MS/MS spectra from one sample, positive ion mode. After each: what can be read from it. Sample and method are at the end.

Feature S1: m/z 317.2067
strong (>30%): 137.0596 [C8H9O2+ (C7H20N2O3 lost)] 145.0606 [C5H9N2O3+ (C10H20O2 lost)] 156.0653 [C7H10NO3+ (C8H19NO2 lost)] 229.1546 [C11H21N2O3+ (C4H8O2 lost)] 240.1592 [C13H22NO3+ (C2H7NO2 lost)] 299.1962 [C15H27N2O4+ (H2O lost)]
medium (5-30%): 84.0445 [C4H6NO+] 86.0237 [C3H4NO2+] 87.0552 [C3H7N2O+] 99.0552 [C4H7N2O+] 101.0709 [C4H9N2O+] 114.0549 [C5H8NO2+] 117.0658 [C4H9N2O2+] 123.0441 [C7H7O2+ (C8H22N2O3 lost)] 128.0341 [C5H6NO3+ (C10H23NO2 lost)] 149.0598 [C9H9O2+ (C6H20N2O3 lost)] 151.0755 [C9H11O2+ (C6H18N2O3 lost)] 170.1181 [C9H16NO2+ (C6H13NO3 lost)] 175.0753 183.1489 [C10H19N2O+ (C5H10O4 lost)] 197.1642 [C11H21N2O+ (C4H8O4 lost)] 212.1282 [C11H18NO3+ (C4H11NO2 lost)] 241.1540 [C12H21N2O3+ (C3H8O2 lost)] 271.0971
weak (<5%): 100.0393 [C4H6NO2+] 157.0653 [C11H9O+ (C4H20N2O4 lost)] 165.0543 [C9H9O3+ (C6H20N2O2 lost)] 195.0799 241.0854 253.0864 253.1928
Tentative composition C15H29N2O5+. Elutes at 2.5 min.

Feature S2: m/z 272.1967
strong (>30%): 240.1704 [C12H22N3O2+ (CH4O lost)] 272.1966 [C13H26N3O3+ (precursor)]
medium (5-30%): 60.0560 154.1225 [C9H16NO+ (C4H10N2O2 lost)] 172.1329 [C9H18NO2+ (C4H8N2O lost)] 186.1485 [C10H20NO2+ (C3H6N2O lost)] 254.1861 [C13H24N3O2+ (H2O lost)]
Likely formula C13H25N3O3 ([M+H]+, ion C13H26N3O3+). Elutes at 3.2 min.

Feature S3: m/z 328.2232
strong (>30%): 60.0560 127.0752 [C7H11O2+]
medium (5-30%): 83.0492 [C5H7O+] 99.0441 [C5H7O2+] 310.2123 [C16H28N3O3+ (H2O lost)] 328.2230 [C16H30N3O4+ (precursor)]
weak (<5%): 86.0713 [C3H8N3+]
Tentative composition C16H30N3O4+. Elutes at 2.4 min.

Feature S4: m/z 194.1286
strong (>30%): 124.0505 [C5H6N3O+ (C5H10 lost)] 194.1301 [C10H16N3O+ (precursor)]
medium (5-30%): 98.0349 [C3H4N3O+ (C7H12 lost)] 124.1120 [C8H14N+ (C2H2N2O lost)] 135.0439
Composition C10H16N3O+; not identified further. Elutes at 3.0 min.

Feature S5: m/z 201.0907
strong (>30%): 201.0907 [C13H13O2+ (precursor)]
medium (5-30%): 141.0697 [C11H9+ (C2H4O2 lost)] 158.0726 [C11H10O+•] 169.0646 [C12H9O+ (CH4O lost)] 170.0725 [C12H10O+•] 173.0960 [C12H13O+ (CO lost)] 186.0673 [C12H10O2+•]
weak (<5%): 95.0487 [C6H7O+ (C7H6O lost)] 105.0694 [C8H9+ (C5H4O2 lost)] 115.0542 [C9H7+ (C4H6O2 lost)] 117.0700 [C9H9+ (C4H4O2 lost)] 128.0621 130.0779 131.0853 [C10H11+ (C3H2O2 lost)] 142.0775 143.0856 [C11H11+ (C2H2O2 lost)] 144.0566 145.0644 [C10H9O+ (C3H4O lost)] 145.1014 [C11H13+ (C2O2 lost)] 155.0856 [C12H11+ (CH2O2 lost)] 159.0803 [C11H11O+ (C2H2O lost)] 159.1172 171.0801 [C12H11O+ (CH2O lost)] 173.1315 183.0803 [C13H11O+ (H2O lost)] 183.1171
Composition C13H13O2+; not identified further. Elutes at 2.8 min.

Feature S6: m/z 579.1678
strong (>30%): 579.1668 [C25H32NaO14+ (precursor)]
medium (5-30%): 175.0363 [C8H8NaO3+] 205.0470 [C9H10NaO4+] 236.0654 [C10H13NaO5+•] 237.0732 [C10H14NaO5+] 298.7451 365.0873 [C17H17O9+] 415.0132 [C15H11O14+ (C10H21Na lost)]
weak (<5%): 150.1183 338.8325
Likely formula C25H32O14 ([M+Na]+, ion C25H32NaO14+). Elutes at 2.6 min.
Possible structures for C25H32O14 [M+Na]+ (probability): 0.15 COc1cc(C(O)C(O)CO)ccc1OC1OC(COC(=O)c2cc(OC)c(O)c(OC)c2)C(O)C(O)C1O (in silico); 0.03 COc1cc(C(=O)OCC2OC(Oc3c(OC)cc(C(O)CO)cc3OC)C(O)C(O)C2O)cc(OC)c1O (in silico); 0.82 other

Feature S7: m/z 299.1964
strong (>30%): 145.0606 [C5H9N2O3+ (C10H18O lost)] 156.0653 [C7H10NO3+ (C8H17NO lost)] 229.1545 [C11H21N2O3+ (C4H6O lost)] 240.1592 [C13H22NO3+ (C2H5NO lost)]
medium (5-30%): 60.0560 84.0444 [C4H6NO+] 86.0236 [C3H4NO2+] 87.0554 [C3H7N2O+] 99.0552 [C4H7N2O+] 100.0391 [C4H6NO2+ (C11H21NO2 lost)] 101.0708 [C4H9N2O+ (C11H18O3 lost)] 114.0546 [C5H8NO2+ (C10H19NO2 lost)] 117.0658 [C4H9N2O2+ (C11H18O2 lost)] 126.1274 [C8H16N+ (C7H11NO4 lost)] 128.0341 [C5H6NO3+ (C10H21NO lost)] 170.1171 [C9H16NO2+ (C6H11NO2 lost)] 183.1490 [C10H19N2O+ (C5H8O3 lost)] 197.1647 [C11H21N2O+ (C4H6O3 lost)] 212.1277 [C11H18NO3+ (C4H9NO lost)] 241.1541 [C12H21N2O3+ (C3H6O lost)] 281.1367 299.1989 [C15H27N2O4+ (precursor)]
weak (<5%): 86.0713 123.0416 184.1334 [C10H18NO2+ (C5H9NO2 lost)]
Likely formula C15H26N2O4 ([M+H]+, ion C15H27N2O4+). Elutes at 2.4 min.

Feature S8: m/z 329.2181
strong (>30%): 155.1065 [C9H15O2+ (C6H14N4O2 lost)] 175.1188 [C6H15N4O2+ (C9H14O2 lost)] 329.2180 [C15H29N4O4+ (precursor)]
medium (5-30%): 60.0561 70.0654 [C4H8N+] 95.0854 [C7H11+] 109.1012 [C8H13+] 112.0868 [C5H10N3+] 116.0705 [C5H10NO2+] 119.0856 [C9H11+] 137.0960 [C9H13O+ (C6H16N4O3 lost)] 158.0923 [C6H12N3O2+ (C9H17NO2 lost)] 237.0910 301.1323
weak (<5%): 72.0810 [C4H10N+] 93.0698 [C7H9+] 114.1024 [C5H12N3+] 115.0864 [C5H11N2O+] 130.0976 [C5H12N3O+ (C10H17NO3 lost)] 154.1225 [C9H16NO+ (C6H13N3O3 lost)] 211.0758 219.0797 225.0905 241.0856 249.0907 251.1751 [C14H23N2O2+ (CH6N2O2 lost)] 267.2172 [C14H27N4O+ (CH2O3 lost)] 269.1857 [C14H25N2O3+ (CH4N2O lost)] 270.1701 [C14H24NO4+ (CH5N3 lost)] 275.1062 283.1211 293.1177 294.1815 [C15H24N3O3+ (H2O + NH3 lost)] 311.1270 311.2071 [C15H27N4O3+ (H2O lost)] 312.1903
Likely formula C15H28N4O4 ([M+H]+, ion C15H29N4O4+). Class: Carboxylic acids and derivatives. Elutes at 3.0 min.

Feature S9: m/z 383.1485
strong (>30%): 291.1014 [C19H15O3+ (C3H8O3 lost)] 351.1223 [C21H19O5+ (CH4O lost)] 383.1486 [C22H23O6+ (precursor)]
medium (5-30%): 225.1091 229.0863 [C14H13O3+ (C8H10O3 lost)] 231.0801 [C17H11O+ (C5H12O5 lost)] 245.0970 248.0825 [C17H12O2+•] 249.1423 259.0755 261.0914 [C18H13O2+ (C4H10O4 lost)] 262.0985 [C18H14O2+•] 263.1063 [C18H15O2+ (C4H8O4 lost)] 276.0775 [C18H12O3+•] 277.0864 [C18H13O3+ (C4H10O3 lost)] 290.0929 [C19H14O3+•] 293.0815 [C18H13O4+ (C4H10O2 lost)] 305.0803 [C19H13O4+ (C3H10O2 lost)] 307.0956 [C19H15O4+ (C3H8O2 lost)] 308.1034 [C19H16O4+•] 315.0852 [C17H15O6+ (C5H8 lost)] 318.0898 319.0959 [C20H15O4+ (C2H8O2 lost)] 320.1031 [C20H16O4+•] 321.0750 [C19H13O5+ (C3H10O lost)] 323.1272 [C20H19O4+ (C2H4O2 lost)] 330.1093 [C18H18O6+•] 336.0995 [C20H16O5+•] 337.1068 [C20H17O5+ (C2H6O lost)] 350.1149 [C21H18O5+•] 352.1302 [C21H20O5+•] 353.1015 [C20H17O6+ (C2H6 lost)] 368.1248 [C21H20O6+•]
weak (<5%): 123.0413 267.1214 365.1921
Composition C22H23O6+; not identified further. Elutes at 3.2 min.

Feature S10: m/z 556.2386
strong (>30%): 167.0701 [C9H11O3+] 175.0751 [C11H11O2+] 181.0858 [C10H13O3+] 347.1487 [C19H23O6+]
medium (5-30%): 147.0440 [C9H7O2+] 149.0599 [C9H9O2+] 193.0855 [C11H13O3+] 301.1071 [C17H17O5+] 303.1231 [C17H19O5+] 329.1377 [C19H21O5+]
weak (<5%): 137.0596 [C8H9O2+] 271.0956 [C16H15O4+]
Likely formula C26H34O12 ([M+NH4]+, ion C26H38NO12+). Elutes at 2.6 min.

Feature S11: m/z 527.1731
strong (>30%): 317.0840 [C11H18NaO9+] 527.1726 [C22H32NaO13+ (precursor)]
medium (5-30%): 233.0779 [C11H14NaO4+]
weak (<5%): 229.0675 [C8H14NaO6+]
Likely formula C22H32O13 ([M+Na]+, ion C22H32NaO13+). Elutes at 2.7 min.
Possible structures for C22H32O13 [M+Na]+ (probability): 0.15 CCC(=O)c1cc(OC)c(OC2OC(COC3OCC(O)(CO)C3O)C(O)C(O)C2O)c(OC)c1 (in silico); 0.04 COc1cc(C=CCO)cc(OC)c1OC1OC(COC2OCC(O)(CO)C2O)C(O)C(O)C1O; 0.03 CCC(=O)c1cc(OC)c(OC2OC(COC3(O)COCC3(O)CO)C(O)C(O)C2O)c(OC)c1 (in silico); 0.78 other

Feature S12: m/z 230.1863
strong (>30%): 180.1493 [C10H18N3+ (CH6O2 lost)] 198.1599 [C10H20N3O+ (CH4O lost)] 230.1862 [C11H24N3O2+ (precursor)]
medium (5-30%): 60.0560 69.0449 [C3H5N2+ (C8H19NO2 lost)] 130.1225 [C7H16NO+ (C4H8N2O lost)] 138.1275 [C9H16N+ (C2H8N2O2 lost)] 139.1115 [C9H15O+ (C2H9N3O lost)] 171.1378 [C10H19O2+ (CH5N3 lost)]
weak (<5%): 96.0555 [C4H6N3+ (C7H18O2 lost)] 155.1178 [C8H15N2O+ (C3H9NO lost)]
Likely formula C11H23N3O2 ([M+H]+, ion C11H24N3O2+). Elutes at 3.2 min.

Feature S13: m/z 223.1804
strong (>30%): 164.1069 [C10H14NO+ (C3H9N lost)] 206.1538 [C13H20NO+ (NH3 lost)]
medium (5-30%): 70.0654 [C4H8N+ (C9H15NO lost)] 72.0810 [C4H10N+ (C9H13NO lost)] 122.0599 [C7H8NO+ (C6H15N lost)] 223.1804 [C13H23N2O+ (precursor)]
weak (<5%): 152.1068 [C9H14NO+ (C4H9N lost)] 154.1224 [C9H16NO+ (C4H7N lost)] 205.1699 [C13H21N2+ (H2O lost)]
Likely formula C13H22N2O ([M+H]+, ion C13H23N2O+). Elutes at 3.0 min.

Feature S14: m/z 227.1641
strong (>30%): 125.0960 [C8H13O+ (C5H10O2 lost)]
medium (5-30%): 69.0337 [C4H5O+ (C9H18O2 lost)] 71.0494 [C4H7O+ (C9H16O2 lost)] 99.0804 [C6H11O+ (C7H12O2 lost)] 109.1011 [C8H13+ (C5H10O3 lost)] 123.0803 [C8H11O+ (C5H12O2 lost)] 151.1116 [C10H15O+ (C3H8O2 lost)] 191.1429 [C13H19O+ (2 H2O lost)] 209.1534 [C13H21O2+ (H2O lost)]
weak (<5%): 107.0856 [C8H11+ (C5H12O3 lost)] 227.1630 [C13H23O3+ (precursor)]
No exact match. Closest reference: 10-Hydroxydecanoic acid, O=C(O)CCCCCCCCCO ([M+H-H2O]+ 171.1380), shifted by +56.0262 (+C3H4O). (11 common, 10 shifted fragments) That gives C13H23O3+. The formula is firmer than the structure. Elutes at 3.1 min.

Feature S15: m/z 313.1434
strong (>30%): 137.0596 [C8H9O2+ (C11H12O2 lost)] 151.0752 [C9H11O2+ (C10H10O2 lost)] 189.0908 [C12H13O2+ (C7H8O2 lost)]
medium (5-30%): 91.0542 [C7H7+] 119.0491 [C8H7O+ (C11H14O3 lost)] 129.0697 [C10H9+ (C9H12O4 lost)] 151.0392 157.0646 [C11H9O+ (C8H12O3 lost)] 174.0673 221.0961 249.0908 253.1220 281.1169 313.1423 [C19H21O4+ (precursor)]
weak (<5%): 95.0491 175.0753 [C11H11O2+ (C8H10O2 lost)]
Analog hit: 1-(4-hydroxy-3-methoxyphenyl)-6-methoxy-2,3-dimethyl-3,4-dihydro-1H-naphthalene-2,7-diol | COc1cc(C2c3cc(O)c(OC)cc3CC(C)C2(C)O)ccc1O | [M+H-H2O]+ | delta -14.0157 | -CH2. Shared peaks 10, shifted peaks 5. That gives C19H21O4+. The link is tentative. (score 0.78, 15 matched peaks). Elutes at 3.0 min.

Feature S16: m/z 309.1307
strong (>30%): 234.0862 [C11H15NaO4+•] 309.1303 [C14H22NaO6+ (precursor)]
weak (<5%): 99.0440 [C5H7O2+] 219.0626 [C10H12NaO4+ (C4H10O2 lost)] 235.0932 [C11H16NaO4+ (C3H6O2 lost)] 251.1258 [C12H20NaO4+ (C2H2O2 lost)] 278.1118 291.1577
Likely formula C14H22O6 ([M+Na]+, ion C14H22NaO6+). Elutes at 2.7 min.
Possible structures for C14H22O6 [M+Na]+ (probability): 0.52 COc1cc(CCCO)cc(OC)c1OC(CO)CO; 0.48 other

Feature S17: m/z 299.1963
strong (>30%): 145.0606 [C5H9N2O3+ (C10H18O lost)] 151.0753 [C9H11O2+ (C6H16N2O2 lost)] 156.0653 [C7H10NO3+ (C8H17NO lost)] 229.1546 [C11H21N2O3+ (C4H6O lost)] 240.1591 [C13H22NO3+ (C2H5NO lost)]
medium (5-30%): 84.0445 [C4H6NO+] 86.0237 [C3H4NO2+] 87.0553 [C3H7N2O+] 99.0552 [C4H7N2O+] 100.0394 [C4H6NO2+ (C11H21NO2 lost)] 101.0711 [C4H9N2O+ (C11H18O3 lost)] 114.0548 [C5H8NO2+ (C10H19NO2 lost)] 115.0867 [C5H11N2O+ (C10H16O3 lost)] 117.0656 [C4H9N2O2+ (C11H18O2 lost)] 126.1275 [C8H16N+ (C7H11NO4 lost)] 127.0863 [C6H11N2O+ (C9H16O3 lost)] 128.0341 [C5H6NO3+ (C10H21NO lost)] 137.0596 [C8H9O2+ (C7H18N2O2 lost)] 138.1275 [C9H16N+ (C6H11NO4 lost)] 170.1173 [C9H16NO2+ (C6H11NO2 lost)] 175.0752 183.1485 [C10H19N2O+ (C5H8O3 lost)] 197.1650 [C11H21N2O+ (C4H6O3 lost)] 212.1279 [C11H18NO3+ (C4H9NO lost)] 241.1542 [C12H21N2O3+ (C3H6O lost)] 299.1965 [C15H27N2O4+ (precursor)]
weak (<5%): 91.0541 [C7H7+] 123.0436 [C7H7O2+ (C8H20N2O2 lost)] 157.0648 [C11H9O+ (C4H18N2O3 lost)] 184.1320
Composition C15H27N2O4+; not identified further. Elutes at 2.8 min.

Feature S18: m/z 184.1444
strong (>30%): 114.1277 [C7H16N+ (C2H2N2O lost)] 184.1443 [C9H18N3O+ (precursor)]
medium (5-30%): 156.1494 [C8H18N3+ (CO lost)]
Likely formula C9H17N3O ([M+H]+, ion C9H18N3O+). Elutes at 3.2 min.
Possible structures for C9H17N3O [M+H]+ (probability): 0.48 2-amino-4-hexyl-1,4-dihydroimidazol-5-one, CCCCCCC1N=C(N)NC1=O; 0.52 other

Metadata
Source given for the study: environmental samples
Mass spectrometer: Q Exactive
Preparation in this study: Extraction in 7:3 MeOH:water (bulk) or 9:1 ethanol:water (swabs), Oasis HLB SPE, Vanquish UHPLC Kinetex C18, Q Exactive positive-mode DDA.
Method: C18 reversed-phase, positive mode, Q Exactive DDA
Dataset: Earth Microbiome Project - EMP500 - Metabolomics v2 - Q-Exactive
